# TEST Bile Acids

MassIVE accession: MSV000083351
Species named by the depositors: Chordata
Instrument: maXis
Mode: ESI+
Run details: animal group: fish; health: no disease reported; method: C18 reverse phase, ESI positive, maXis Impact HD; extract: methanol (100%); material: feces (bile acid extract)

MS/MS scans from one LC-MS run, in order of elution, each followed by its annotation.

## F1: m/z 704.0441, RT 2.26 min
intense [33-100%]: m/z 644.0107 [C17H18N5O18S2+]
moderate [8-33%]: m/z 602.0206 / 645.0236 [C19H20FN3O17S2+•]
faint [0-8%]: m/z 646.0173 / 622.0270 / 189.0137 / 547.7494
Identity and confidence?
Formula C20H22FN5O18S2 ([M+H]+), rings plus double bonds: 12. No structure assigned.

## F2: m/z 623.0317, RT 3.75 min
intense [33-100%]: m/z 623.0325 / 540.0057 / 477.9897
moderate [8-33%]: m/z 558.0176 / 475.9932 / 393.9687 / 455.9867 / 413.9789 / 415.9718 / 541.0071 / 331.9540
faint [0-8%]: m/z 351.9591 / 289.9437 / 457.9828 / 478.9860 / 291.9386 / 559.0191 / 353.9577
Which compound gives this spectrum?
Unassigned.

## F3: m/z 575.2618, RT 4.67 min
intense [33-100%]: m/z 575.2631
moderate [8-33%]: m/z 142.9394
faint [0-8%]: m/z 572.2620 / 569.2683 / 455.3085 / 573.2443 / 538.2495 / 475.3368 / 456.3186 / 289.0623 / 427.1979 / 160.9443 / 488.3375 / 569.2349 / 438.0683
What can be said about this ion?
Unknown.

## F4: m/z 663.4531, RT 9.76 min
intense [33-100%]: m/z 495.2652 [C30H40O4P+] / 551.3281 [C34H48O4P+] / 439.2029 [C26H32O4P+]
moderate [8-33%]: m/z 496.2690 / 607.3914 [C38H56O4P+] / 552.3318 / 608.3942 / 440.2066 / 383.1400 [C22H24O4P+]
faint [0-8%]: m/z 663.4529 [C42H64O4P+ precursor] / 497.2697 / 553.3356
What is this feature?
Neutral formula C42H63O4P ([M+H]+); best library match Tris(2,4-di-tert-butylphenyl)phosphate, SMILES P(=O)(Oc1ccc(C(C)(C)C)cc1C(C)(C)C)(Oc1ccc(C(C)(C)C)cc1C(C)(C)C)Oc1ccc(C(C)(C)C)cc1C(C)(C)C. No standard was run, so an isomer is possible.

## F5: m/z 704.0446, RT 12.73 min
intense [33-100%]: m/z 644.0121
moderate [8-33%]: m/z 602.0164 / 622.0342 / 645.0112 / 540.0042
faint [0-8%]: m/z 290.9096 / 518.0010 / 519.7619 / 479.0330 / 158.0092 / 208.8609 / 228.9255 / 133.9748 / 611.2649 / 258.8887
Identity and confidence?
No confident match or formula.

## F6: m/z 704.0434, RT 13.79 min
intense [33-100%]: m/z 644.0110 [C18H18ClF3NO19+]
moderate [8-33%]: m/z 602.0213 / 645.0149 / 582.0071
faint [0-8%]: m/z 584.0253 / 641.0281 / 686.9685 / 562.0239 / 138.0551 [C7H8NO2+] / 665.9767
Identity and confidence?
Formula C19H21ClF3N3O20 ([M+H]+), rings plus double bonds: 9. No structure assigned.
